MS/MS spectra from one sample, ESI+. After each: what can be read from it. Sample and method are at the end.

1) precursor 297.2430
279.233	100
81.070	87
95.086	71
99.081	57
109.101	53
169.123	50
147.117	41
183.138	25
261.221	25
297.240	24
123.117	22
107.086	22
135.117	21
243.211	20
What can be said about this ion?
The ion is C18H33O3+. (p = 1.00). Eluted at 6.7 min.
Peaks: 81.070 = C6H9+; 95.086 = C7H11+; 99.081 = C6H11O+; 107.086 = C8H11+; 109.101 = C8H13+; 123.117 = C9H15+; 135.117 = C10H15+; 147.117 = C11H15+; 169.123 = C10H17O2+; 183.138 = C11H19O2+; 243.211 = C18H27+ (3 H2O lost); 261.221 = C18H29O+ (2 H2O lost); 279.233 = C18H31O2+ (H2O lost); 297.240 = precursor

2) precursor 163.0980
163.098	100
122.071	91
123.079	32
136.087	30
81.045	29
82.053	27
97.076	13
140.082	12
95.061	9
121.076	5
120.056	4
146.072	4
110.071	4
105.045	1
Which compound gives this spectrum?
The ion is C8H11N4+. (p = 1.00). Eluted at 7.5 min.
Peaks: 81.045 = C4H5N2+ (C4H6N2 lost); 95.061 = C5H7N2+ (C3H4N2 lost); 97.076 = C5H9N2+ (C3H2N2 lost); 120.056 = C6H6N3+ (C2H5N lost); 121.076 = C7H9N2+ (CH2N2 lost); 122.071 = C6H8N3+ (C2H3N lost); 123.079 = C6H9N3+•; 136.087 = C7H10N3+ (HCN lost); 146.072 = C8H8N3+ (NH3 lost); 163.098 = precursor

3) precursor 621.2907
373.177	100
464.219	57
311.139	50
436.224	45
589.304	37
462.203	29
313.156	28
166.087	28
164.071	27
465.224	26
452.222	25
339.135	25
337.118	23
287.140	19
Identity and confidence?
Ion C33H41N4O8+, likely [M+H]+ of C33H40N4O8; structure open. Likely class: Tetrapyrroles and derivatives. (p = 0.92). Eluted at 2.9 min.
Peaks: 164.071 = C9H10NO2+; 166.087 = C9H12NO2+; 287.140 = C16H19N2O3+; 311.139 = C18H19N2O3+; 313.156 = C18H21N2O3+; 337.118 = C19H17N2O4+; 339.135 = C19H19N2O4+; 373.177 = C20H25N2O5+; 436.224 = C25H30N3O4+; 452.222 = C30H30NO3+; 462.203 = C26H28N3O5+; 464.219 = C26H30N3O5+
Structure candidates for C33H40N4O8 [M+H]+, most likely first: CCC1=C(C)C(Cc2[nH]c(C3c4[nH]c(CC5NC(=O)C(C)=C5CCO)c(C)c4C(=O)C3C(=O)O)c(CCC(=O)O)c2C)NC1=O (in silico): 8%; CCc1c(C2c3[nH]c(Cc4[nH]c(C=O)c(C)c4CCO)c(C)c3C(=O)C2C(=O)O)[nH]c(CC2NC(=O)C(C(O)CO)=C2C)c1C (in silico): 3%; none of these: 89%

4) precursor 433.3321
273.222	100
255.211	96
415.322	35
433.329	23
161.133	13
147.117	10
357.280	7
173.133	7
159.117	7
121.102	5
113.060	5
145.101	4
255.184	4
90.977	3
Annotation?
The ion is C27H45O4+. (p = 1.00). Eluted at 6.9 min.
Peaks: 113.060 = C6H9O2+; 121.102 = C9H13+; 145.101 = C11H13+; 147.117 = C11H15+; 159.117 = C12H15+; 161.133 = C12H17+; 173.133 = C13H17+; 255.211 = C19H27+; 273.222 = C19H29O+; 357.280 = C24H37O2+ (C3H8O2 lost); 415.322 = C27H43O3+ (H2O lost); 433.329 = precursor

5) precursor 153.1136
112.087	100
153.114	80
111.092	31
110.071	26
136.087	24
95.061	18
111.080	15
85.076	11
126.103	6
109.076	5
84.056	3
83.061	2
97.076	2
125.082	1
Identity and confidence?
The ion is C7H13N4+. (p = 1.00). Eluted at 7.4 min.
Peaks: 85.076 = C4H9N2+ (C3H4N2 lost); 95.061 = C5H7N2+ (C2H6N2 lost); 109.076 = C6H9N2+ (CH4N2 lost); 110.071 = C5H8N3+ (C2H5N lost); 111.092 = C6H11N2+ (CH2N2 lost); 112.087 = C5H10N3+ (C2H3N lost); 126.103 = C6H12N3+ (HCN lost); 136.087 = C7H10N3+ (NH3 lost); 153.114 = precursor

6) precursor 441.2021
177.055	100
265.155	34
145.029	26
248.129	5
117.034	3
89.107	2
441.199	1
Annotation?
C24H28N2O6, [M+H]+: Diferuloyl putrescine or an isomer (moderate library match). C(CCNC(=O)C=Cc1ccc(O)c(OC)c1)CNC(=O)C=Cc1ccc(O)c(OC)c1. Class: Phenols. Eluted at 2.9 min.
Peaks: 117.034 = C8H5O+; 145.029 = C9H5O2+; 177.055 = C10H9O3+; 248.129 = C14H18NO3+; 265.155 = C14H21N2O3+; 441.199 = precursor

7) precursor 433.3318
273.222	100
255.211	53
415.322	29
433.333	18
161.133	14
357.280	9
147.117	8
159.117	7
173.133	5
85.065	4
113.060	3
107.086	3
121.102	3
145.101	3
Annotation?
The ion is C27H45O4+. (p = 1.00). Eluted at 6.8 min.
Peaks: 147.117 = C11H15+; 159.117 = C12H15+; 161.133 = C12H17+; 173.133 = C13H17+; 255.211 = C19H27+; 273.222 = C19H29O+; 357.280 = C24H37O2+ (C3H8O2 lost); 415.322 = C27H43O3+ (H2O lost); 433.333 = precursor

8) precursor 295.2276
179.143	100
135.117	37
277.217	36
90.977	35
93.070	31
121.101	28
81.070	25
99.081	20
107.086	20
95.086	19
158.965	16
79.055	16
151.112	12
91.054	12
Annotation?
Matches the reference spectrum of FA 18:3;O: C18H30O3, ion [M+H]+. Only the carbons, unsaturation and extra oxygens of the chain are known. Compound class: fatty acid. Eluted at 6.3 min.
Peaks: 79.055 = C6H7+; 81.070 = C6H9+; 91.054 = C7H7+; 93.070 = C7H9+; 95.086 = C7H11+; 99.081 = C6H11O+; 107.086 = C8H11+; 121.101 = C9H13+; 135.117 = C10H15+; 151.112 = C10H15O+; 179.143 = C12H19O+; 277.217 = C18H29O2+ (H2O lost)

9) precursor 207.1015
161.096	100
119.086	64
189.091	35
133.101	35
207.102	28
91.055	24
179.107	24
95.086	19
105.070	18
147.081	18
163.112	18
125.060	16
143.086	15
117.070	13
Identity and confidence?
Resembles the [M+H]+ spectrum of Terrecyclic Acid (C=C1C(=O)CC2C3CCC(C(=O)O)C12CC3(C)C, m/z 249.1485); the precursor differs by -C3H6. Ion C12H15O3+, neutral C12H14O3. The scaffold is a hypothesis. Eluted at 2.3 min.
Peaks: 91.055 = C7H7+; 95.086 = C7H11+; 105.070 = C8H9+; 117.070 = C9H9+ (C3H6O3 lost); 119.086 = C9H11+ (C3H4O3 lost); 133.101 = C10H13+ (C2H2O3 lost); 143.086 = C11H11+ (CH2O2 + H2O lost); 147.081 = C10H11O+ (C2H4O2 lost); 161.096 = C11H13O+ (CH2O2 lost); 179.107 = C11H15O2+ (CO lost); 189.091 = C12H13O2+ (H2O lost); 207.102 = precursor

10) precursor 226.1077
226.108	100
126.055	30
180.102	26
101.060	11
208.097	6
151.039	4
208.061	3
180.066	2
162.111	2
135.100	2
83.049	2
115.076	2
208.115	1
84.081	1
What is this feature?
Ion C11H16NO4+, likely [M+H]+ of C11H15NO4; structure open. (p = 0.98). Eluted at 2.0 min.
Peaks: 83.049 = C5H7O+; 101.060 = C5H9O2+; 115.076 = C6H11O2+; 126.055 = C6H8NO2+; 151.039 = C8H7O3+ (C3H9NO lost); 180.066 = C9H10NO3+ (C2H6O lost); 180.102 = C10H14NO2+ (CH2O2 lost); 208.097 = C11H14NO3+ (H2O lost); 226.108 = precursor
Structure candidates for C11H15NO4 [M+H]+, most likely first: Cc1cc(O)cc(=O)n1C(C(=O)O)C(C)C (in silico): 10%; 5-(3-hydroxy-2-methyl-4-oxo-1-pyridinyl)pentanoic acid, Cc1c(O)c(=O)ccn1CCCCC(=O)O: 5%; none of these: 85%

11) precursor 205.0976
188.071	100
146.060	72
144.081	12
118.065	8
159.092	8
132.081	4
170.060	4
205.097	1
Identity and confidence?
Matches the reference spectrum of Tryptophan. Formula C11H12N2O2, ion [M+H]+, structure NC(Cc1c[nH]c2ccccc12)C(=O)O. Ambiguous: O=C(O)CNCc1c[nH]c2ccccc12 fits too. (Organoheterocyclic compounds / Indoles and derivatives). Eluted at 1.8 min.
Peaks: 118.065 = C8H8N+ (C3H5NO2 lost); 132.081 = C9H10N+ (C2H3NO2 lost); 144.081 = C10H10N+ (CH3NO2 lost); 146.060 = C9H8NO+ (C2H5NO lost); 159.092 = C10H11N2+ (CH2O2 lost); 170.060 = C11H8NO+ (H2O + NH3 lost); 188.071 = C11H10NO2+ (NH3 lost); 205.097 = precursor

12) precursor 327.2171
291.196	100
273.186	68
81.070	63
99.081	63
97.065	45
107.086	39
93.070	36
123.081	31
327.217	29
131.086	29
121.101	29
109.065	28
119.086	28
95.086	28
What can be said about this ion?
Ion C18H31O5+, likely [M+H]+ of C18H30O5; structure open. (p = 0.78). Eluted at 2.6 min.
Peaks: 81.070 = C6H9+; 93.070 = C7H9+; 95.086 = C7H11+; 97.065 = C6H9O+; 99.081 = C6H11O+; 107.086 = C8H11+; 109.065 = C7H9O+; 119.086 = C9H11+; 121.101 = C9H13+; 123.081 = C8H11O+; 131.086 = C10H11+; 273.186 = C18H25O2+ (3 H2O lost); 291.196 = C18H27O3+ (2 H2O lost); 327.217 = precursor

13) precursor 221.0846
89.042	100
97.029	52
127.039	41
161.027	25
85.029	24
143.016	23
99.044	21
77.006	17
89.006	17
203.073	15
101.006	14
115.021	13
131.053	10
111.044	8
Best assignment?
The ion is C9H17O4S+. Likely class: Organooxygen compounds. (p = 1.00). Eluted at 0.9 min.
Peaks: 77.006 = C2H5OS+; 85.029 = C4H5O2+; 89.006 = C3H5OS+; 89.042 = C4H9S+; 97.029 = C5H5O2+; 99.044 = C5H7O2+; 101.006 = C4H5OS+; 111.044 = C6H7O2+; 115.021 = C5H7OS+; 127.039 = C6H7O3+ (C3H10OS lost); 131.053 = C6H11OS+ (C3H6O3 lost); 143.016 = C6H7O2S+ (C3H10O2 lost); 161.027 = C6H9O3S+ (C3H8O lost); 203.073 = C9H15O3S+ (H2O lost)

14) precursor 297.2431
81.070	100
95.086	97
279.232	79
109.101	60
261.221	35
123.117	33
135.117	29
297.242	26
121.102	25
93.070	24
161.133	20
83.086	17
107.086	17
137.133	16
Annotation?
The ion is C18H33O3+. (p = 1.00). Eluted at 4.9 min.
Peaks: 81.070 = C6H9+; 83.086 = C6H11+; 93.070 = C7H9+; 95.086 = C7H11+; 107.086 = C8H11+; 109.101 = C8H13+; 121.102 = C9H13+; 123.117 = C9H15+; 135.117 = C10H15+; 137.133 = C10H17+; 161.133 = C12H17+; 261.221 = C18H29O+ (2 H2O lost); 279.232 = C18H31O2+ (H2O lost); 297.242 = precursor

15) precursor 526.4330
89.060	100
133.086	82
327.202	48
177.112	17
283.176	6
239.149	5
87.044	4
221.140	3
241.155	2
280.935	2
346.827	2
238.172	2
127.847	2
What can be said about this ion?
Ion C27H60NO8+, likely [M+NH4]+ of C27H56O8; structure open. Likely class: Organooxygen compounds. (p = 0.99). Eluted at 7.1 min.
Peaks: 239.149 = C10H23O6+; 283.176 = C12H27O7+; 327.202 = C14H31O8+
Structure candidates for C27H56O8 [M+NH4]+, most likely first: CCCCCCCCCCCCCOCCOCCOCCOCCOCCOCCOCCO: 19%; CCCCCCCCCCCC(C)OCCOCCOCCOCCOCCOCCOCCO (in silico): 10%; none of these: 71%

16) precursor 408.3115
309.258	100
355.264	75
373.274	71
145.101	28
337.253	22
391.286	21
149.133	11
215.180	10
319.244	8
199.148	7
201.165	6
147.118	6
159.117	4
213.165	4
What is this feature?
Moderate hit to 12-Ketolithocholic acid, C(C)(CCC(=O)O)C1CCC2C3CCC4CC(O)CCC4(C)C3CC(=O)C12C; C24H38O4 as [M+NH4]+. The formula is firmer than the structure. Class: Steroids and steroid derivatives. Eluted at 5.1 min.
Peaks: 309.258 = C23H33+ (CH9NO4 lost); 337.253 = C24H33O+ (H9NO3 lost); 355.264 = C24H35O2+ (2 H2O + NH3 lost); 373.274 = C24H37O3+ (H2O + NH3 lost); 391.286 = C24H39O4+ (NH3 lost)

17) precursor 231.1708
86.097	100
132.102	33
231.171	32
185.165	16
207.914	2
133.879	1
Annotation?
Ion C11H23N2O3+, likely [M+H]+ of C11H22N2O3; structure open. Likely class: Carboxylic acids and derivatives. (p = 0.91). Eluted at 1.5 min.
Peaks: 86.097 = C5H12N+; 132.102 = C6H14NO2+ (C5H9NO lost); 185.165 = C10H21N2O+ (CH2O2 lost); 231.171 = precursor

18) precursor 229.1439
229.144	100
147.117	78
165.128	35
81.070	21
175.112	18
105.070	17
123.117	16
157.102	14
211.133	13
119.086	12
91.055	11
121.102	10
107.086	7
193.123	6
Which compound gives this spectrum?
Level 3: C12H20O4 | [M+H]+ | FA 12:2;O2 or isomer. (fatty acid). Eluted at 3.5 min.
Peaks: 81.070 = C6H9+; 91.055 = C7H7+; 105.070 = C8H9+; 107.086 = C8H11+; 119.086 = C9H11+; 121.102 = C9H13+; 123.117 = C9H15+; 147.117 = C11H15+ (CH6O4 lost); 157.102 = C12H13+ (H8O4 lost); 165.128 = C11H17O+ (CH2O2 + H2O lost); 175.112 = C12H15O+ (3 H2O lost); 193.123 = C12H17O2+ (2 H2O lost); 229.144 = precursor

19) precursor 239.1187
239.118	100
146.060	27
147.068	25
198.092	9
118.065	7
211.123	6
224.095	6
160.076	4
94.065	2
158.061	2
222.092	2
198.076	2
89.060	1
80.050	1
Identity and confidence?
The ion is C15H15N2O+. (p = 1.00). Eluted at 7.5 min.
Peaks: 80.050 = C5H6N+; 94.065 = C6H8N+; 118.065 = C8H8N+; 146.060 = C9H8NO+ (C6H7N lost); 147.068 = C9H9NO+•; 158.061 = C10H8NO+ (C5H7N lost); 160.076 = C10H10NO+ (C5H5N lost); 198.092 = C13H12NO+ (C2H3N lost); 211.123 = C14H15N2+ (CO lost); 222.092 = C15H12NO+ (NH3 lost); 224.095 = C14H12N2O+•; 239.118 = precursor

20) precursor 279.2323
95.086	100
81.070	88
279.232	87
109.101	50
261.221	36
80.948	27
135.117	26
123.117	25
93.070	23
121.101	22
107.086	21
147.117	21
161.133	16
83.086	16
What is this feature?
Tentative: FA 18:3 (C18H30O2, [M+H]+). Compound class: fatty acid. Eluted at 5.0 min.
Peaks: 81.070 = C6H9+; 83.086 = C6H11+; 93.070 = C7H9+; 95.086 = C7H11+; 107.086 = C8H11+; 109.101 = C8H13+; 121.101 = C9H13+; 123.117 = C9H15+; 135.117 = C10H15+; 147.117 = C11H15+; 161.133 = C12H17+; 261.221 = C18H29O+ (H2O lost); 279.232 = precursor

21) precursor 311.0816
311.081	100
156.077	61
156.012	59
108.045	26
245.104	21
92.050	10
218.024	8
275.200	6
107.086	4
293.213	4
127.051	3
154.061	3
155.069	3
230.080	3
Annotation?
[M+H]+, C12H14N4O4S, COc1cc(NS(=O)(=O)c2ccc(N)cc2)nc(OC)n1, Sulfadimethoxine [level 2]. Compound class: Benzenoids > Benzene and substituted derivatives. Eluted at 3.1 min.
Peaks: 92.050 = C6H6N+ (piece *c1ccc(N)cc1); 108.045 = C6H6NO+; 127.051 = C5H7N2O2+; 154.061 = C6H8N3O2+ (piece *Nc1cc(OC)nc(OC)n1); 156.012 = C6H6NO2S+ (piece *S(=O)(=O)c1ccc(N)cc1); 156.077 = C6H10N3O2+ (piece *Nc1cc(OC)nc(OC)n1); 218.024 = C6H8N3O4S+ (piece *S(=O)(=O)Nc1cc(OC)nc(OC)n1); 245.104 = C12H13N4O2+ (H2O2S lost); 311.081 = precursor

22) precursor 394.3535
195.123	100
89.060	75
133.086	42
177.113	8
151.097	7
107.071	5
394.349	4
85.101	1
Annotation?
Ion C21H48NO5+, likely [M+NH4]+ of C21H44O5; structure open. Likely class: Organooxygen compounds. (p = 0.98). Eluted at 7.3 min.
Peaks: 107.071 = C4H11O3+; 151.097 = C6H15O4+; 195.123 = C8H19O5+; 394.349 = precursor
Structure candidates for C21H44O5 [M+NH4]+, most likely first: 2-[2-[2-(2-tridecoxyethoxy)ethoxy]ethoxy]ethanol, CCCCCCCCCCCCCOCCOCCOCCOCCO: 13%; 2-[2-[2-(2-tridecan-7-yloxyethoxy)ethoxy]ethoxy]ethanol, CCCCCCC(CCCCCC)OCCOCCOCCOCCO: 6%; CCCCCCCCCCCC(C)OCCOCCOCCOCCO (in silico): 4%; none of these: 77%

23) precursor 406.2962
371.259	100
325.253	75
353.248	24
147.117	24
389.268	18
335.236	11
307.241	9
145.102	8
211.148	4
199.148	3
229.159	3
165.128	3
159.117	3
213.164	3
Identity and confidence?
The ion is C24H40NO4+. Likely class: Steroids and steroid derivatives. (p = 1.00). Eluted at 5.3 min.
Peaks: 145.102 = C11H13+; 147.117 = C11H15+; 211.148 = C16H19+; 325.253 = C23H33O+ (CH7NO3 lost); 335.236 = C24H31O+ (H9NO3 lost); 353.248 = C24H33O2+ (2 H2O + NH3 lost); 371.259 = C24H35O3+ (H2O + NH3 lost); 389.268 = C24H37O4+ (NH3 lost)

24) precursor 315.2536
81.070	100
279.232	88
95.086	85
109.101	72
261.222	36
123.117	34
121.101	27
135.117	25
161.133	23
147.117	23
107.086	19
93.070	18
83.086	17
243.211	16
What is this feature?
Ion C18H35O4+, likely [M+H]+ of C18H34O4; structure open. (p = 0.82). Eluted at 5.0 min.
Peaks: 81.070 = C6H9+; 83.086 = C6H11+; 93.070 = C7H9+; 95.086 = C7H11+; 107.086 = C8H11+; 109.101 = C8H13+; 121.101 = C9H13+; 123.117 = C9H15+; 135.117 = C10H15+; 147.117 = C11H15+; 161.133 = C12H17+; 243.211 = C18H27+ (H8O4 lost); 261.222 = C18H29O+ (3 H2O lost); 279.232 = C18H31O2+ (2 H2O lost)
Structure candidates for C18H34O4 [M+H]+, most likely first: 18-hydroxy-(9,10)-epoxy-octadecanoate, O=C(O)CCCCCCCC1OC1CCCCCCCCO: 10%; none of these: 90%

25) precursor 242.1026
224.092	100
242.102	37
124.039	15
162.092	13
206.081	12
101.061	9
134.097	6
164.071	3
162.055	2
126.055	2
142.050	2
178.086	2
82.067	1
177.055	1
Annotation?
Ion C11H16NO5+, likely [M+H]+ of C11H15NO5; structure open. (p = 0.93). Eluted at 0.8 min.
Peaks: 124.039 = C6H6NO2+; 134.097 = C9H12N+; 162.092 = C10H12NO+ (CH4O4 lost); 206.081 = C11H12NO3+ (2 H2O lost); 224.092 = C11H14NO4+ (H2O lost); 242.102 = precursor

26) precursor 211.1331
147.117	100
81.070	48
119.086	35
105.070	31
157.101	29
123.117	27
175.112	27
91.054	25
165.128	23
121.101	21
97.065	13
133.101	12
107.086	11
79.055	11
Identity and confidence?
The ion is C12H19O3+. Possibly formed in the source. (p = 1.00). Eluted at 2.6 min.
Peaks: 79.055 = C6H7+; 81.070 = C6H9+; 91.054 = C7H7+; 97.065 = C6H9O+; 105.070 = C8H9+; 107.086 = C8H11+; 119.086 = C9H11+ (C3H8O3 lost); 121.101 = C9H13+ (C3H6O3 lost); 123.117 = C9H15+ (C3H4O3 lost); 133.101 = C10H13+ (C2H6O3 lost); 147.117 = C11H15+ (CH2O2 + H2O lost); 157.101 = C12H13+ (3 H2O lost); 165.128 = C11H17O+ (CH2O2 lost); 175.112 = C12H15O+ (2 H2O lost)

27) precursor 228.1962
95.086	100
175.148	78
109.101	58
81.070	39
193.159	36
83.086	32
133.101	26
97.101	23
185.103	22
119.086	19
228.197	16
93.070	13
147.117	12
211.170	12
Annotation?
The ion is C13H26NO2+. Likely class: Fatty Acyls. (p = 1.00). Eluted at 4.1 min.
Peaks: 81.070 = C6H9+; 83.086 = C6H11+; 93.070 = C7H9+; 95.086 = C7H11+; 97.101 = C7H13+; 109.101 = C8H13+; 119.086 = C9H11+; 133.101 = C10H13+ (C3H13NO2 lost); 147.117 = C11H15+ (C2H11NO2 lost); 175.148 = C13H19+ (2 H2O + NH3 lost); 193.159 = C13H21O+ (H2O + NH3 lost); 211.170 = C13H23O2+ (NH3 lost); 228.197 = precursor

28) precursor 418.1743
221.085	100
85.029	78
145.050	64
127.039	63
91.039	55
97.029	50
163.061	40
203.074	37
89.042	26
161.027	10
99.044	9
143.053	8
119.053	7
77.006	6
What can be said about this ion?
Ion C15H32NO10S+, likely [M+NH4]+ of C15H28O10S; structure open. Likely class: Organooxygen compounds. (p = 0.96). Eluted at 0.9 min.
Peaks: 77.006 = C2H5OS+; 85.029 = C4H5O2+; 89.042 = C4H9S+; 91.039 = C3H7O3+; 97.029 = C5H5O2+; 99.044 = C5H7O2+; 119.053 = C5H11OS+; 127.039 = C6H7O3+; 143.053 = C7H11OS+; 145.050 = C6H9O4+; 161.027 = C6H9O3S+; 163.061 = C6H11O5+; 203.074 = C9H15O3S+; 221.085 = C9H17O4S+
Structure candidates for C15H28O10S [M+NH4]+, most likely first: CC(C)SC1OC(CO)C(O)C(O)C1OC1OC(CO)C(O)C(O)C1O: 10%; CC(C)SC1OC(CO)C(OC2OC(CO)C(O)C(O)C2O)C(O)C1O (in silico): 4%; none of these: 86%

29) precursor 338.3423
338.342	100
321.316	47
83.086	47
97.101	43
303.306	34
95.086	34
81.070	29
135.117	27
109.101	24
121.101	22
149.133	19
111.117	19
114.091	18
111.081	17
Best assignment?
Ion C22H44NO+, likely [M+H]+ of C22H43NO; structure open. Likely class: Fatty Acyls. (p = 0.97). Eluted at 7.1 min.
Peaks: 81.070 = C6H9+; 83.086 = C6H11+; 95.086 = C7H11+; 97.101 = C7H13+; 109.101 = C8H13+; 111.081 = C7H11O+; 111.117 = C8H15+; 114.091 = C6H12NO+; 121.101 = C9H13+; 135.117 = C10H15+; 149.133 = C11H17+; 303.306 = C22H39+ (H2O + NH3 lost); 321.316 = C22H41O+ (NH3 lost); 338.342 = precursor

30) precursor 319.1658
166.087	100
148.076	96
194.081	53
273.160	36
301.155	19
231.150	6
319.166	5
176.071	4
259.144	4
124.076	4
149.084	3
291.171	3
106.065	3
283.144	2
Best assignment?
The ion is C17H23N2O4+. (p = 1.00). Eluted at 2.7 min.
Peaks: 148.076 = C9H10NO+; 166.087 = C9H12NO2+; 176.071 = C10H10NO2+; 194.081 = C10H12NO3+; 231.150 = C14H19N2O+ (C3H4O3 lost); 273.160 = C16H21N2O2+ (CH2O2 lost); 301.155 = C17H21N2O3+ (H2O lost); 319.166 = precursor

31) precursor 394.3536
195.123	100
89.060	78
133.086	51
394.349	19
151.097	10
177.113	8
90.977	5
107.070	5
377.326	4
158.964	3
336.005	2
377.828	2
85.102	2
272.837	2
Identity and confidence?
Ion C21H48NO5+, likely [M+NH4]+ of C21H44O5; structure open. Likely class: Organooxygen compounds. (p = 0.97). Eluted at 7.3 min.
Peaks: 107.070 = C4H11O3+; 151.097 = C6H15O4+; 195.123 = C8H19O5+; 394.349 = precursor
Structure candidates for C21H44O5 [M+NH4]+, most likely first: 2-[2-[2-(2-tridecoxyethoxy)ethoxy]ethoxy]ethanol, CCCCCCCCCCCCCOCCOCCOCCOCCO: 13%; 2-[2-[2-(2-tridecan-7-yloxyethoxy)ethoxy]ethoxy]ethanol, CCCCCCC(CCCCCC)OCCOCCOCCOCCO: 6%; CCCCCCCCCCCC(C)OCCOCCOCCOCCO (in silico): 4%; none of these: 77%

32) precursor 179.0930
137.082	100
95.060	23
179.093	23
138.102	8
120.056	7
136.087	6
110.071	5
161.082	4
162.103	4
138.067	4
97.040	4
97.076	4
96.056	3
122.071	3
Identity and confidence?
The ion is C8H11N4O+. (p = 1.00). Eluted at 7.4 min.
Peaks: 95.060 = C5H7N2+ (C3H4N2O lost); 97.040 = C4H5N2O+ (C4H6N2 lost); 110.071 = C5H8N3+ (C3H3NO lost); 120.056 = C6H6N3+ (C2H5NO lost); 136.087 = C7H10N3+ (HNCO lost); 137.082 = C6H9N4+ (C2H2O lost); 138.067 = C6H8N3O+ (C2H3N lost); 161.082 = C8H9N4+ (H2O lost); 179.093 = precursor

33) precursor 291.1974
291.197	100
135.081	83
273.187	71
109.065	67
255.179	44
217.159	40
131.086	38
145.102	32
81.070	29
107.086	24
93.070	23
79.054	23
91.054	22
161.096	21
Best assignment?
The ion is C18H27O3+. (p = 1.00). Eluted at 2.3 min.
Peaks: 79.054 = C6H7+; 81.070 = C6H9+; 91.054 = C7H7+; 93.070 = C7H9+; 107.086 = C8H11+; 109.065 = C7H9O+; 131.086 = C10H11+; 135.081 = C9H11O+; 145.102 = C11H13+; 161.096 = C11H13O+; 217.159 = C15H21O+ (C3H6O2 lost); 291.197 = precursor

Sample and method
Source: Mus musculus
Instrument: Q Exactive
Preparation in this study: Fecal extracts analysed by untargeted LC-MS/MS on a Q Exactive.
Medium: normal chow diet
Material: feces
Treatment: vehicle
Title: BSH diet mouse fecal QE
